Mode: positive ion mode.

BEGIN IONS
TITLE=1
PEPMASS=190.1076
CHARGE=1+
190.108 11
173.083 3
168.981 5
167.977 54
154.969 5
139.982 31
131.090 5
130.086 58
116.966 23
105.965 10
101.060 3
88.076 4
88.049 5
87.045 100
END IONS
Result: Assigned ions: 130.086 C6H12NO2+, 87.045 C4H7O2+. Composition C8H16NO4+; not identified further. Likely class: Carboxylic acids and derivatives. Observed at 178 s.

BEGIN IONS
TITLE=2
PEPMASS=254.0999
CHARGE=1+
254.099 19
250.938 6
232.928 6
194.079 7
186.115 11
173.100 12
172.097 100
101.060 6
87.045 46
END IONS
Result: Ion C10H17NNaO5+, likely [M+Na]+ of C10H17NO5; structure open. Likely class: Carboxylic acids and derivatives. Another ion of the same compound would help confirm this. Observed at 192 s.

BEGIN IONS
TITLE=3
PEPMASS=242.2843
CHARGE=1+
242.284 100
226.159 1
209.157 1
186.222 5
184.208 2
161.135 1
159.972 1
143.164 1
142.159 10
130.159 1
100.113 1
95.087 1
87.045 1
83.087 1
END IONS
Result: Peaks explained: 186.222 C12H28N+, 142.159 C9H20N+. Best structure, with high confidence: Tetrabutylammonium, CCCC[N+](CCCC)(CCCC)CCCC (C16H36N, [M]+). Likely class: Organonitrogen compounds. Observed at 236 s.
Chance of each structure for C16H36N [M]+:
- Tetrabutylammonium, CCCC[N+](CCCC)(CCCC)CCCC: 0.94
- something else: 0.06

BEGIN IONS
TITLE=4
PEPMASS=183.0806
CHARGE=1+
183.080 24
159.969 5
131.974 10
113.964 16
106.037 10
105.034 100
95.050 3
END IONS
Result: Best structure, with high confidence: Benzophenone, O=C(c1ccccc1)c1ccccc1 (C13H10O, [M+H]+). Likely class: Benzene and substituted derivatives. Observed at 282 s.
Chance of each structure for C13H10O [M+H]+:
- Benzophenone, O=C(c1ccccc1)c1ccccc1: 0.95
- something else: 0.05

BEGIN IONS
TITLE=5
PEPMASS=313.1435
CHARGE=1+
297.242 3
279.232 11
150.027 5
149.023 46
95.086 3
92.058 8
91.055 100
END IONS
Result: Benzyl butyl phthalate, CCCCOC(=O)c1ccccc1C(=O)OCc1ccccc1 or a close isomer (C19H20O4, [M+H]+). Likely class: Benzene and substituted derivatives. Observed at 323 s.
Chance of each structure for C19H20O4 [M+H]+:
- Benzyl butyl phthalate, CCCCOC(=O)c1ccccc1C(=O)OCc1ccccc1: 0.92
- something else: 0.08

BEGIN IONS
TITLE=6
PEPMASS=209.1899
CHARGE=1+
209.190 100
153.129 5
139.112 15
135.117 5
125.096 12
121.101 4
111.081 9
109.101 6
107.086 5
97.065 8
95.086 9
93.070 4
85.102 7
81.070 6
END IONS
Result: Composition C14H25O+; not identified further. Observed at 330 s.

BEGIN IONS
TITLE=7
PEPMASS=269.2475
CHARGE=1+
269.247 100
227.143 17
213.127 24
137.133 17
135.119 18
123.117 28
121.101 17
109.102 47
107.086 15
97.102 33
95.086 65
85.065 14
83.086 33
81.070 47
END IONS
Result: Peaks explained: 95.086 C7H11+, 81.070 C6H9+. Composition C17H33O2+; not identified further. Observed at 330 s.

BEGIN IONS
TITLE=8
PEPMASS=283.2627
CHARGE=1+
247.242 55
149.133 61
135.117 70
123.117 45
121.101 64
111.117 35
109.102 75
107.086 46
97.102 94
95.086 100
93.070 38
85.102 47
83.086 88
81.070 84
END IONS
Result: Tentative: FA 18:1 (C18H34O2, [M+H]+). Compound class: fatty acid. Observed at 330 s.

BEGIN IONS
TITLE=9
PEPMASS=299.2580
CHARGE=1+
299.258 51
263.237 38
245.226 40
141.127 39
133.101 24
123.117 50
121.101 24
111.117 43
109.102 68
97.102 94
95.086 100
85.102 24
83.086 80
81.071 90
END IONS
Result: Composition C18H35O3+; not identified further. Observed at 331 s.

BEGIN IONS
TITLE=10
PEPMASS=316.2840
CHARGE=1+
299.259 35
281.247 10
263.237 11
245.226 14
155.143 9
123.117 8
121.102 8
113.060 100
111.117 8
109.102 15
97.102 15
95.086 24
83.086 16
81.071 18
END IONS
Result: Ion C18H38NO3+, likely [M+NH4]+ of C18H34O3; structure open. Observed at 331 s.
Chance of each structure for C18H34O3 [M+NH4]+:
- CCCCCCCCCCCCOC(=O)CCCC(C)=O (in silico): 0.07
- 12-Oxooctadecanoic acid, CCCCCCC(=O)CCCCCCCCCCC(=O)O: 0.04
- something else: 0.89

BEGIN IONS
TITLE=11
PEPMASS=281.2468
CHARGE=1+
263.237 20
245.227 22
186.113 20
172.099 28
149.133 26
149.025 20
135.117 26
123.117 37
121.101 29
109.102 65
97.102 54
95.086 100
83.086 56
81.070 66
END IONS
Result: Peaks explained: 109.102 C8H13+, 95.086 C7H11+, 81.070 C6H9+. Composition C18H33O2+; not identified further. Likely class: Fatty Acyls. Observed at 334 s.

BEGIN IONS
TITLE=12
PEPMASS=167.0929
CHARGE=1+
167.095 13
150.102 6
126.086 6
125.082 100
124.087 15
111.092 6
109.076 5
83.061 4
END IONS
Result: Ion C7H11N4O+, likely [M+H]+ of C7H10N4O; structure open. Likely class: Organonitrogen compounds. Observed at 353 s.
Chance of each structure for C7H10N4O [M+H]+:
- CC(=O)Nc1nc(C)nc(C)n1 (in silico): 0.06
- CC(=O)Nc1nnc(C)c(C)n1 (in silico): 0.05
- N-[6-(methylamino)pyrimidin-4-yl]acetamide, CNc1cc(NC(C)=O)ncn1: 0.04
- something else: 0.85

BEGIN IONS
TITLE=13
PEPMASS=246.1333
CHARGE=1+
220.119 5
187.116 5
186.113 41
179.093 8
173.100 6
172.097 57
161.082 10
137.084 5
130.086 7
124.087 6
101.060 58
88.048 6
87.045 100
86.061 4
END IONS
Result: Ion C11H20NO5+, likely [M+H]+ of C11H19NO5; structure open. Likely class: Carboxylic acids and derivatives. Observed at 363 s.
Chance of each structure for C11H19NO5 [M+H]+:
- CCC(=O)OCCN(CCOC(C)=O)C(C)=O (in silico): 0.14
- CCC(=O)N(CCOC(C)=O)CCOC(C)=O (in silico): 0.05
- something else: 0.81

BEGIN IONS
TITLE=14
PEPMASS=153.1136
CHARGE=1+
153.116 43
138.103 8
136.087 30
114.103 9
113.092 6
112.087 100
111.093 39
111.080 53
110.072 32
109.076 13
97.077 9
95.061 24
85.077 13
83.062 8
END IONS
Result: Composition C7H13N4+; not identified further. Observed at 363 s.

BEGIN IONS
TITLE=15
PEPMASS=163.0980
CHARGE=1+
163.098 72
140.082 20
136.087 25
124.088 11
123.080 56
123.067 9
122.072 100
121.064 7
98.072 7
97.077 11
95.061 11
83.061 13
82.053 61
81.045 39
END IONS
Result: Peaks explained: 136.087 C7H10N3+, 122.072 C6H8N3+, 83.061 C4H7N2+, 81.045 C4H5N2+. Composition C8H11N4+; not identified further. Observed at 365 s.

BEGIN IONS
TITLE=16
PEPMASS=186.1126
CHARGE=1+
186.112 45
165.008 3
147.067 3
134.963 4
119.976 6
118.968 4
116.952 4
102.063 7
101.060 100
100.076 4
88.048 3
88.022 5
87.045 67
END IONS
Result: Peaks explained: 101.060 C5H9O2+, 87.045 C4H7O2+. Composition C9H16NO3+; not identified further. Observed at 368 s.

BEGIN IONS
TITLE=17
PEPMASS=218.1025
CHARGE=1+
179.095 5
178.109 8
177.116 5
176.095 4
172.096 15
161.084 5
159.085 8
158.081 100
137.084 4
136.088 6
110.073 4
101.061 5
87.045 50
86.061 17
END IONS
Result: Ion C9H16NO5+, likely [M+H]+ of C9H15NO5; structure open. Likely class: Carboxylic acids and derivatives. Observed at 371 s.

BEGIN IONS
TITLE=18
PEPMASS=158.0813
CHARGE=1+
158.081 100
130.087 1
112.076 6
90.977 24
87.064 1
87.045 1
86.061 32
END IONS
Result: Main product ions: 112.076 C6H10NO+, 86.061 C4H8NO+. Composition C7H12NO3+; not identified further. Observed at 403 s.

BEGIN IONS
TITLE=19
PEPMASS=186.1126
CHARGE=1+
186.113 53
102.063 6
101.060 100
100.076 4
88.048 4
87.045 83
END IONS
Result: Fragments: 101.060 C5H9O2+, 100.076 C5H10NO+, 87.045 C4H7O2+. Composition C9H16NO3+; not identified further. Observed at 429 s.

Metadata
MS platform: Q-Exactive
Method: Q-Exactive LC-MS/MS
Run type: blank
Data set: 3D-Maize I
Keywords: Maize, Metabolomics, LC-MS/MS
